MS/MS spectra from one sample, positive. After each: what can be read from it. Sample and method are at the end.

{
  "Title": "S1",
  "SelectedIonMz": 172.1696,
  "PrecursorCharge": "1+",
  "peaks": [[57.0709, 12, "C4H9+ loss of C6H13NO"], [60.0453, 22, "C2H6NO+ loss of C8H16"], [70.0662, 5, "C4H8N+ loss of C6H14O"], [71.0865, 7, "C5H11+ loss of C5H11NO"], [72.0452, 8, "C3H6NO+ loss of C7H16"], [80.9853, 6], [89.0718, 8], [93.9035, 6], [115.0408, 6], [148.9773, 11], [172.1695, 100, "C10H22NO+ precursor"]]
}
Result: Likely formula C10H21NO ([M+H]+, ion C10H22NO+). Confidence 0.95. It comes off at 1743 s.
Candidates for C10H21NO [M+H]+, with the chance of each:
  WS-23, CNC(=O)C(C)(C(C)C)C(C)C: 0.28
  2-heptan-3-yl-1,3-oxazolidine, CCCCC(CC)C1NCCO1: 0.04
  none of these: 0.68

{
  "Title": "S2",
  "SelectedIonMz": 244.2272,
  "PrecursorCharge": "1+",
  "peaks": [[57.0709, 15, "C4H9+ loss of C10H21NO2"], [62.0609, 100, "C2H8NO+ loss of C12H22O"], [71.0863, 9, "C5H11+ loss of C9H19NO2"], [81.0706, 2], [85.1019, 4, "C6H13+ loss of C8H17NO2"], [95.0861, 6, "C7H11+ loss of C7H19NO2"], [109.1013, 3], [183.1741, 3], [226.2165, 6, "C14H28NO+ loss of H2O"], [227.2004, 18], [244.2270, 35, "C14H30NO2+ precursor"]]
}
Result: [M+H]+ of C14H29NO2: N-lauroylethanolamine, CCCCCCCCCCCC(=O)NCCO, or an isomer much like it. Confidence 0.93. It comes off at 1774 s.
Candidates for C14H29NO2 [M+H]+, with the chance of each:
  N-lauroylethanolamine, CCCCCCCCCCCC(=O)NCCO: 0.93
  none of these: 0.07

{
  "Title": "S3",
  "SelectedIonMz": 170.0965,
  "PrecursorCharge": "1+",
  "peaks": [[66.0609, 1], [92.0501, 10, "C6H6N+ loss of C6H6"], [93.0578, 11, "C6H7N+•"], [170.0965, 100, "C12H12N+ precursor"]]
}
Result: Composition C12H12N+; not identified further. Confidence 1.00. It comes off at 1780 s.

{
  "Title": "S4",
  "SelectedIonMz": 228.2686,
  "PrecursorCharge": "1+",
  "peaks": [[57.0708, 16, "C4H9+ loss of C11H25N"], [66.0666, 3], [66.9185, 4], [71.0863, 15, "C5H11+ loss of C10H23N"], [75.9105, 4], [85.1018, 4, "C6H13+ loss of C9H21N"], [203.2405, 5], [228.2683, 100, "C15H34N+ precursor"]]
}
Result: Composition C15H34N+; not identified further. Class: Organonitrogen compounds. Confidence 1.00. It comes off at 1785 s.

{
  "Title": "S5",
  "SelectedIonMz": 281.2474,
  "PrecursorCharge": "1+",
  "peaks": [[55.0552, 58, "C4H7+"], [57.0709, 67, "C4H9+"], [67.0552, 43, "C5H7+"], [69.0708, 100, "C5H9+"], [71.0864, 49, "C5H11+"], [81.0706, 79, "C6H9+"], [83.0862, 83, "C6H11+ loss of C12H22O2"], [85.1019, 22, "C6H13+ loss of C12H20O2"], [93.0706, 30, "C7H9+ loss of C11H24O2"], [95.0861, 99, "C7H11+ loss of C11H22O2"], [97.1017, 57, "C7H13+ loss of C11H20O2"], [107.0858, 19, "C8H11+ loss of C10H22O2"], [109.1016, 46, "C8H13+ loss of C10H20O2"], [111.1171, 17, "C8H15+ loss of C10H18O2"], [119.0855, 25, "C9H11+ loss of C9H22O2"], [121.1015, 23, "C9H13+ loss of C9H20O2"], [123.1171, 21, "C9H15+ loss of C9H18O2"], [133.1014, 33, "C10H13+ loss of C8H20O2"], [147.1166, 20, "C11H15+ loss of C7H18O2"], [245.2267, 30, "C18H29+ loss of 2 H2O"], [263.2363, 28], [281.2475, 32, "C18H33O2+ precursor"]]
}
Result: Composition C18H33O2+; not identified further. Confidence 1.00. It comes off at 1788 s.

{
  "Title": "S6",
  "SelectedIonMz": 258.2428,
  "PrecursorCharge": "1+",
  "peaks": [[57.0708, 11, "C4H9+"], [58.0661, 25, "C3H8N+"], [67.0547, 2], [71.0864, 5, "C5H11+ loss of C10H21NO2"], [76.0765, 100, "C3H10NO+ loss of C12H22O"], [85.1022, 3], [95.0867, 6, "C7H11+ loss of C8H21NO2"], [97.1015, 3], [107.9016, 2], [157.1355, 2], [189.1842, 3], [240.2308, 17], [241.2163, 9, "C15H29O2+ loss of NH3"], [258.2425, 27, "C15H32NO2+ precursor"]]
}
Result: Likely formula C15H31NO2 ([M+H]+, ion C15H32NO2+). Confidence 0.98. It comes off at 1823 s.
Candidates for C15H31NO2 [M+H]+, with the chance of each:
  Lauric isopropanolamide, CCCCCCCCCCCC(=O)NCC(C)O: 0.30
  N-(3-hydroxypropyl)dodecanamide, CCCCCCCCCCCC(=O)NCCCO: 0.03
  none of these: 0.67

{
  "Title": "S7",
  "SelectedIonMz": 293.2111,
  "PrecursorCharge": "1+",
  "peaks": [[55.0188, 11, "C3H3O+"], [55.0552, 13, "C4H7+"], [79.0549, 12, "C6H7+"], [81.0705, 20, "C6H9+"], [91.0550, 11, "C7H7+"], [93.0706, 9, "C7H9+"], [95.0498, 24, "C6H7O+ loss of C12H22O2"], [95.0862, 10, "C7H11+ loss of C11H18O3"], [107.0860, 10, "C8H11+ loss of C10H18O3"], [113.0966, 10, "C7H13O+ loss of C11H16O2"], [121.1016, 11, "C9H13+ loss of C9H16O3"], [125.0969, 13, "C8H13O+ loss of C10H16O2"], [133.1003, 10], [149.0958, 11, "C10H13O+ loss of C8H16O2"], [163.1115, 22, "C11H15O+ loss of C7H14O2"], [165.1275, 60, "C11H17O+ loss of C7H12O2"], [170.8487, 11], [181.1221, 13, "C11H17O2+ loss of C7H12O"], [247.1221, 29], [265.1326, 31], [275.2003, 23], [293.2108, 100, "C18H29O3+ precursor"]]
}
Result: Composition C18H29O3+; not identified further. Confidence 1.00. It comes off at 1825 s.

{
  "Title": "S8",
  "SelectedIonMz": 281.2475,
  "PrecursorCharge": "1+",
  "peaks": [[55.0552, 39, "C4H7+"], [57.0708, 79, "C4H9+"], [67.0552, 48, "C5H7+"], [69.0707, 87, "C5H9+"], [71.0863, 71, "C5H11+"], [81.0706, 99, "C6H9+"], [83.0863, 60, "C6H11+ loss of C12H22O2"], [85.1018, 20, "C6H13+ loss of C12H20O2"], [93.0705, 15, "C7H9+ loss of C11H24O2"], [95.0861, 100, "C7H11+ loss of C11H22O2"], [97.1019, 47, "C7H13+ loss of C11H20O2"], [107.0857, 21, "C8H11+ loss of C10H22O2"], [109.1014, 48, "C8H13+ loss of C10H20O2"], [111.1171, 16, "C8H15+ loss of C10H18O2"], [121.1014, 15, "C9H13+ loss of C9H20O2"], [123.1171, 24, "C9H15+ loss of C9H18O2"], [133.1013, 30, "C10H13+ loss of C8H20O2"], [147.1167, 18, "C11H15+ loss of C7H18O2"], [161.1327, 16], [245.2263, 21, "C18H29+ loss of 2 H2O"], [263.2368, 21], [281.2471, 20, "C18H33O2+ precursor"]]
}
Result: Composition C18H33O2+; not identified further. Class: Fatty Acyls. Confidence 1.00. It comes off at 1832 s.
Candidates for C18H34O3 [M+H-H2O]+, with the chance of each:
  10-Oxooctadecanoic acid, CCCCCCCCC(=O)CCCCCCCCC(=O)O: 0.30
  FA 18:1+1O, CCCCCCCCC1OC1CCCCCCCC(=O)O: 0.03
  none of these: 0.67

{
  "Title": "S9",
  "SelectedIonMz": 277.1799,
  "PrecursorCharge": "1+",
  "peaks": [[55.0551, 18, "C4H7+"], [57.0708, 37, "C4H9+"], [67.0550, 25, "C5H7+"], [69.0707, 16, "C5H9+"], [79.0549, 67, "C6H7+ loss of C11H18O3"], [81.0706, 27, "C6H9+ loss of C11H16O3"], [83.0863, 12, "C6H11+ loss of C11H14O3"], [91.0548, 16, "C7H7+ loss of C10H18O3"], [93.0705, 100, "C7H9+ loss of C10H16O3"], [95.0862, 26, "C7H11+ loss of C10H14O3"], [105.0705, 14, "C8H9+ loss of C9H16O3"], [107.0860, 64, "C8H11+ loss of C9H14O3"], [109.1019, 10, "C8H13+ loss of C9H12O3"], [119.0858, 17, "C9H11+ loss of C8H14O3"], [121.1013, 62, "C9H13+ loss of C8H12O3"], [133.1012, 10, "C10H13+ loss of C7H12O3"], [135.1168, 50, "C10H15+ loss of C7H10O3"], [147.0440, 52, "C9H7O2+ loss of C8H18O"], [147.1167, 10, "C11H15+ loss of C6H10O3"], [149.1319, 22], [165.0547, 33, "C9H9O3+ loss of C8H16"], [221.1176, 19, "C13H17O3+ loss of C4H8"]]
}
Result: Composition C17H25O3+; not identified further. Confidence 1.00. It comes off at 1849 s.

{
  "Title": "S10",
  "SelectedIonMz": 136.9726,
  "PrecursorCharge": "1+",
  "peaks": [[55.9355, 10], [62.9908, 3], [72.9379, 3], [78.9678, 100, "CH3S2+ loss of C2H2O2"], [81.0706, 4], [90.9484, 4], [95.0861, 4], [106.9627, 4], [108.9588, 3], [108.9780, 8, "C2H5OS2+ loss of CO"], [128.9510, 6]]
}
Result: Composition C3H5O2S2+; not identified further. May be an in-source fragment. Confidence 0.96. It comes off at 1867 s.

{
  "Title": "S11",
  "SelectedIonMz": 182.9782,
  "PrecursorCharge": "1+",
  "peaks": [[55.0553, 4], [72.9380, 5], [78.9678, 73, "CH3S2+ loss of C3H4O4"], [81.0704, 5], [85.1023, 4], [90.9484, 7], [95.0862, 9], [102.9481, 4], [106.9625, 17, "C2H3OS2+ loss of C2H4O3"], [108.9782, 45, "C2H5OS2+ loss of C2H2O3"], [109.1013, 6], [113.9641, 53], [114.9488, 9], [119.9513, 5], [131.9744, 44], [132.9590, 45, "C3HO4S+ loss of CH6S"], [136.9726, 100, "C3H5O2S2+ loss of CH2O2"], [141.9588, 10], [149.9607, 5], [155.9747, 47], [159.9691, 23], [177.9565, 34]]
}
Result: Likely formula C4H6O4S2 ([M+H]+, ion C4H7O4S2+). Confidence 0.95. It comes off at 1874 s.
Candidates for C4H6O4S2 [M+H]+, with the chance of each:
  2-(carboxymethyldisulfanyl)acetic acid, O=C(O)CSSCC(=O)O: 0.56
  none of these: 0.44

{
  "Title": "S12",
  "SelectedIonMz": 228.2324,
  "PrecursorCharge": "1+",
  "peaks": [[57.0708, 55, "C4H9+ loss of C10H21NO"], [71.0865, 28, "C5H11+ loss of C9H19NO"], [75.9123, 5], [85.1018, 14, "C6H13+ loss of C8H17NO"], [155.8777, 6], [228.2339, 100, "C14H30NO+ precursor"]]
}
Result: Composition C14H30NO+; not identified further. Confidence 1.00. It comes off at 1876 s.

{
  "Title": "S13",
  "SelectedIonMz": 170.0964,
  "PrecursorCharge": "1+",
  "peaks": [[75.9778, 5], [92.0500, 11, "C6H6N+ loss of C6H6"], [93.0580, 10, "C6H7N+•"], [130.9162, 5], [137.9959, 4], [170.0963, 100, "C12H12N+ precursor"]]
}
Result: Composition C12H12N+; not identified further. Confidence 1.00. It comes off at 1898 s.

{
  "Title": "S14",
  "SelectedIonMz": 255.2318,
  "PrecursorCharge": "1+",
  "peaks": [[55.0552, 46, "C4H7+"], [57.0708, 90, "C4H9+ loss of C12H22O2"], [69.0707, 100, "C5H9+ loss of C11H22O2"], [71.0863, 60, "C5H11+ loss of C11H20O2"], [81.0706, 54, "C6H9+ loss of C10H22O2"], [83.0862, 94, "C6H11+ loss of C10H20O2"], [85.1019, 27, "C6H13+ loss of C10H18O2"], [93.0705, 35, "C7H9+ loss of C9H22O2"], [95.0861, 48, "C7H11+ loss of C9H20O2"], [97.0653, 34, "C6H9O+ loss of C10H22O"], [97.1017, 66, "C7H13+ loss of C9H18O2"], [107.0859, 33, "C8H11+ loss of C8H20O2"], [109.1016, 28, "C8H13+ loss of C8H18O2"], [111.0808, 24, "C7H11O+ loss of C9H20O"], [121.1014, 46, "C9H13+ loss of C7H18O2"], [125.0963, 26, "C8H13O+ loss of C8H18O"], [135.1169, 53, "C10H15+ loss of C6H16O2"], [139.1117, 27, "C9H15O+ loss of C7H16O"], [149.1325, 47], [163.1480, 30], [219.2106, 74, "C16H27+ loss of 2 H2O"], [237.2211, 45]]
}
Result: Composition C16H31O2+; not identified further. Confidence 1.00. It comes off at 1939 s.

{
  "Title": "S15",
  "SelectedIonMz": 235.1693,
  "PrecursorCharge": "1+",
  "peaks": [[69.0706, 2], [85.0291, 5, "C4H5O2+ loss of C11H18"], [93.0705, 4, "C7H9+ loss of C8H14O2"], [95.0860, 7, "C7H11+ loss of C8H12O2"], [107.0858, 3], [109.0651, 2], [109.1016, 2], [115.0392, 2], [119.0494, 4], [119.0858, 6, "C9H11+ loss of C6H12O2"], [121.0649, 3], [123.0443, 22, "C7H7O2+ loss of C8H16"], [133.1013, 9, "C10H13+ loss of C5H10O2"], [137.0597, 16, "C8H9O2+ loss of C7H14"], [137.0960, 11, "C9H13O+ loss of C6H10O"], [151.1118, 4, "C10H15O+ loss of C5H8O"], [161.0962, 8, "C11H13O+ loss of C4H10O"], [179.1066, 100, "C11H15O2+ loss of C4H8"], [235.1692, 68, "C15H23O2+ precursor"]]
}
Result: Composition C15H23O2+; not identified further. Confidence 0.99. It comes off at 1951 s.

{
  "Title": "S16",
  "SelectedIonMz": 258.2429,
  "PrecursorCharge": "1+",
  "peaks": [[57.0343, 6, "C3H5O+"], [57.0708, 11, "C4H9+"], [58.0661, 54, "C3H8N+"], [71.0865, 10, "C5H11+ loss of C10H21NO2"], [76.0765, 100, "C3H10NO+ loss of C12H22O"], [76.9197, 6], [85.1017, 5, "C6H13+ loss of C9H19NO2"], [88.9803, 6], [95.0860, 9, "C7H11+ loss of C8H21NO2"], [145.1046, 5], [200.2306, 5], [227.2010, 11, "C14H27O2+ loss of CH5N"], [258.2424, 39, "C15H32NO2+ precursor"]]
}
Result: Likely formula C15H31NO2 ([M+H]+, ion C15H32NO2+). Confidence 0.96. It comes off at 1953 s.
Candidates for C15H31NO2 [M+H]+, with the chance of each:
  Lauric isopropanolamide, CCCCCCCCCCCC(=O)NCC(C)O: 0.30
  N-(3-hydroxypropyl)dodecanamide, CCCCCCCCCCCC(=O)NCCCO: 0.03
  none of these: 0.67

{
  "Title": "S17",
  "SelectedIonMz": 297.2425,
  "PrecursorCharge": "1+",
  "peaks": [[55.0552, 42, "C4H7+"], [57.0709, 46, "C4H9+"], [67.0551, 48, "C5H7+"], [69.0705, 33, "C5H9+"], [71.0863, 48, "C5H11+"], [79.0550, 24, "C6H7+"], [81.0706, 62, "C6H9+"], [83.0864, 40, "C6H11+"], [93.0706, 26, "C7H9+"], [95.0861, 48, "C7H11+"], [97.1017, 71, "C7H13+"], [107.0860, 29, "C8H11+ loss of C10H22O3"], [109.1014, 36, "C8H13+ loss of C10H20O3"], [121.1012, 32, "C9H13+ loss of C9H20O3"], [123.1173, 22, "C9H15+ loss of C9H18O3"], [125.0962, 51, "C8H13O+ loss of C10H20O2"], [183.1383, 37, "C11H19O2+ loss of C7H14O"], [189.1122, 45], [251.2375, 24, "C17H31O+ loss of CH2O2"], [261.2213, 26, "C18H29O+ loss of 2 H2O"], [279.2322, 100, "C18H31O2+ loss of H2O"], [297.2431, 27, "C18H33O3+ precursor"]]
}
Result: Composition C18H33O3+; not identified further. Confidence 0.99. It comes off at 1972 s.

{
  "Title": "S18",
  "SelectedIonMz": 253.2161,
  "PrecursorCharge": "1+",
  "peaks": [[55.0552, 31, "C4H7+ loss of C12H22O2"], [57.0708, 14, "C4H9+ loss of C12H20O2"], [67.0551, 41, "C5H7+ loss of C11H22O2"], [69.0707, 61, "C5H9+ loss of C11H20O2"], [71.0499, 16, "C4H7O+ loss of C12H22O"], [79.0550, 9, "C6H7+ loss of C10H22O2"], [81.0706, 76, "C6H9+ loss of C10H20O2"], [83.0863, 49, "C6H11+ loss of C10H18O2"], [85.0655, 5, "C5H9O+ loss of C11H20O"], [93.0704, 13, "C7H9+ loss of C9H20O2"], [95.0861, 100, "C7H11+ loss of C9H18O2"], [97.1017, 26, "C7H13+ loss of C9H16O2"], [107.0860, 9, "C8H11+ loss of C8H18O2"], [109.1015, 69, "C8H13+ loss of C8H16O2"], [111.1174, 13, "C8H15+ loss of C8H14O2"], [121.1015, 11, "C9H13+ loss of C7H16O2"], [123.1171, 18, "C9H15+ loss of C7H14O2"], [135.1168, 22, "C10H15+ loss of C6H14O2"], [137.1322, 7, "C10H17+ loss of C6H12O2"], [207.2113, 7, "C15H27+ loss of CH2O2"], [217.1954, 6, "C16H25+ loss of 2 H2O"], [253.2160, 6, "C16H29O2+ precursor"]]
}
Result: Composition C16H29O2+; not identified further. Confidence 1.00. It comes off at 1974 s.

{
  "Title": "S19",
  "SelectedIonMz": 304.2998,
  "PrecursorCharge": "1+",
  "peaks": [[58.0661, 26, "C3H8N+"], [91.0548, 81, "C7H7+"], [212.2372, 34, "C14H30N+ loss of C7H8"], [304.2997, 100, "C21H38N+ precursor"]]
}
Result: [M]+ of C21H38N: Benzododecinium, CCCCCCCCCCCC[N+](C)(C)Cc1ccccc1, or an isomer much like it. Confidence 0.97. It comes off at 1974 s.
Candidates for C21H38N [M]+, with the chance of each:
  Benzododecinium, CCCCCCCCCCCC[N+](C)(C)Cc1ccccc1: 0.97
  none of these: 0.03

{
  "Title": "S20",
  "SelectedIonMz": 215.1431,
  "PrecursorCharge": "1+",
  "peaks": [[55.0551, 4], [64.9344, 2], [78.0504, 2], [91.0549, 40, "C7H7+ loss of C8H12O"], [95.0862, 7, "C7H11+ loss of C8H8O"], [105.0703, 5, "C8H9+ loss of C7H10O"], [115.0544, 6, "C9H7+ loss of C6H12O"], [117.0701, 100, "C9H9+ loss of C6H10O"], [131.0859, 8, "C10H11+ loss of C5H8O"], [215.1436, 14, "C15H19O+ precursor"]]
}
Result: Composition C15H19O+; not identified further. Confidence 1.00. It comes off at 1987 s.

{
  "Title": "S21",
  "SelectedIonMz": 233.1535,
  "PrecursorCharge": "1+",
  "peaks": [[55.0552, 7, "C4H7+ loss of C11H14O2"], [67.0551, 29, "C5H7+ loss of C10H14O2"], [79.0551, 16, "C6H7+ loss of C9H14O2"], [81.0706, 29, "C6H9+ loss of C9H12O2"], [83.0863, 6, "C6H11+ loss of C9H10O2"], [91.0549, 45, "C7H7+ loss of C8H14O2"], [93.0704, 16, "C7H9+ loss of C8H12O2"], [95.0861, 32, "C7H11+ loss of C8H10O2"], [105.0699, 6, "C8H9+ loss of C7H12O2"], [107.0858, 15, "C8H11+ loss of C7H10O2"], [109.1014, 12, "C8H13+ loss of C7H8O2"], [117.0701, 100, "C9H9+ loss of C6H12O2"], [119.0853, 4], [121.1015, 52, "C9H13+ loss of C6H8O2"], [123.1171, 8, "C9H15+ loss of C6H6O2"], [131.0855, 6, "C10H11+ loss of C5H10O2"], [135.1169, 31, "C10H15+ loss of C5H6O2"], [137.1320, 4], [149.1325, 10, "C11H17+ loss of C4H4O2"], [151.1484, 7, "C11H19+ loss of C4H2O2"], [177.1628, 4], [215.1431, 74, "C15H19O+ loss of H2O"]]
}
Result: Composition C15H21O2+; not identified further. Confidence 1.00. It comes off at 1987 s.

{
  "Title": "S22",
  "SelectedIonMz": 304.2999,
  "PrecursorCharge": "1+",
  "peaks": [[58.0661, 29, "C3H8N+"], [91.0548, 92, "C7H7+"], [212.2372, 37, "C14H30N+ loss of C7H8"], [304.2997, 100, "C21H38N+ precursor"]]
}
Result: [M]+ of C21H38N: Benzododecinium, CCCCCCCCCCCC[N+](C)(C)Cc1ccccc1, or an isomer much like it. Confidence 0.97. It comes off at 1997 s.
Candidates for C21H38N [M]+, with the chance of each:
  Benzododecinium, CCCCCCCCCCCC[N+](C)(C)Cc1ccccc1: 0.97
  none of these: 0.03

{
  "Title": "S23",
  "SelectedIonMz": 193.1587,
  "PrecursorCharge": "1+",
  "peaks": [[69.0344, 6, "C4H5O+ loss of C9H16"], [69.0708, 13, "C5H9+ loss of C8H12O"], [71.0499, 7, "C4H7O+ loss of C9H14"], [81.0707, 8, "C6H9+ loss of C7H12O"], [85.0657, 6, "C5H9O+ loss of C8H12"], [93.0704, 14, "C7H9+ loss of C6H12O"], [95.0496, 12, "C6H7O+ loss of C7H14"], [95.0862, 10, "C7H11+ loss of C6H10O"], [97.1016, 6, "C7H13+ loss of C6H8O"], [99.0809, 5, "C6H11O+ loss of C7H10"], [107.0859, 16, "C8H11+ loss of C5H10O"], [109.0652, 55, "C7H9O+ loss of C6H12"], [109.1016, 9, "C8H13+ loss of C5H8O"], [111.0810, 5, "C7H11O+ loss of C6H10"], [119.0858, 15, "C9H11+ loss of C4H10O"], [123.1169, 16, "C9H15+ loss of C4H6O"], [133.1012, 12, "C10H13+ loss of C3H8O"], [135.1169, 26, "C10H15+ loss of C3H6O"], [137.0961, 11, "C9H13O+ loss of C4H8"], [149.1325, 10, "C11H17+ loss of C2H4O"], [175.1481, 43, "C13H19+ loss of H2O"], [193.1587, 100, "C13H21O+ precursor"]]
}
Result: Composition C13H21O+; not identified further. Confidence 1.00. It comes off at 2002 s.
Candidates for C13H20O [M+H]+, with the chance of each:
  Ionone, CC(=O)C=CC1C(C)=CCCC1(C)C: 0.39
  pseudoionone, CC(=O)C=CC=C(C)CCC=C(C)C: 0.10
  7-methyl-4-propan-2-yl-1,3,3a,4,5,7a-hexahydroinden-2-one, CC1=CCC(C(C)C)C2CC(=O)CC12: 0.04
  none of these: 0.47

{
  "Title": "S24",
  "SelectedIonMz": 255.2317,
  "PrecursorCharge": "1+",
  "peaks": [[55.0552, 41, "C4H7+"], [57.0708, 92, "C4H9+ loss of C12H22O2"], [67.0551, 27, "C5H7+ loss of C11H24O2"], [69.0707, 100, "C5H9+ loss of C11H22O2"], [71.0864, 64, "C5H11+ loss of C11H20O2"], [81.0705, 49, "C6H9+ loss of C10H22O2"], [83.0862, 99, "C6H11+ loss of C10H20O2"], [85.1019, 42, "C6H13+ loss of C10H18O2"], [93.0705, 28, "C7H9+ loss of C9H22O2"], [95.0861, 54, "C7H11+ loss of C9H20O2"], [97.0652, 40, "C6H9O+ loss of C10H22O"], [97.1017, 64, "C7H13+ loss of C9H18O2"], [107.0857, 35, "C8H11+ loss of C8H20O2"], [109.1018, 33, "C8H13+ loss of C8H18O2"], [121.1013, 48, "C9H13+ loss of C7H18O2"], [125.0961, 26, "C8H13O+ loss of C8H18O"], [135.1169, 46, "C10H15+ loss of C6H16O2"], [139.1116, 30, "C9H15O+ loss of C7H16O"], [149.1325, 49], [153.1276, 26, "C10H17O+ loss of C6H14O"], [219.2106, 85, "C16H27+ loss of 2 H2O"], [237.2213, 59, "C16H29O+ loss of H2O"]]
}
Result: Composition C16H31O2+; not identified further. Confidence 1.00. It comes off at 2007 s.

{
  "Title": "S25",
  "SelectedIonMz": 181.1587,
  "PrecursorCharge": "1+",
  "peaks": [[55.0553, 41, "C4H7+ loss of C8H14O"], [67.0551, 15, "C5H7+ loss of C7H14O"], [69.0708, 32, "C5H9+ loss of C7H12O"], [71.0500, 8, "C4H7O+ loss of C8H14"], [79.0551, 12, "C6H7+ loss of C6H14O"], [81.0706, 39, "C6H9+ loss of C6H12O"], [83.0862, 45, "C6H11+ loss of C6H10O"], [93.0705, 21, "C7H9+ loss of C5H12O"], [95.0862, 42, "C7H11+ loss of C5H10O"], [97.0654, 20, "C6H9O+ loss of C6H12"], [97.1016, 33, "C7H13+ loss of C5H8O"], [107.0859, 42, "C8H11+ loss of C4H10O"], [109.1017, 24, "C8H13+ loss of C4H8O"], [111.0810, 18, "C7H11O+ loss of C5H10"], [121.1015, 34, "C9H13+ loss of C3H8O"], [123.1172, 9, "C9H15+ loss of C3H6O"], [125.0963, 10, "C8H13O+ loss of C4H8"], [129.9789, 10], [157.9746, 7], [163.1480, 100, "C12H19+ loss of H2O"], [170.8516, 8], [181.1587, 91, "C12H21O+ precursor"]]
}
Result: Composition C12H21O+; not identified further. Confidence 1.00. It comes off at 2033 s.

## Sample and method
Instrument: Q Exactive
Material: sewage sludge
Method: iterative inclusion list acquisition
Study: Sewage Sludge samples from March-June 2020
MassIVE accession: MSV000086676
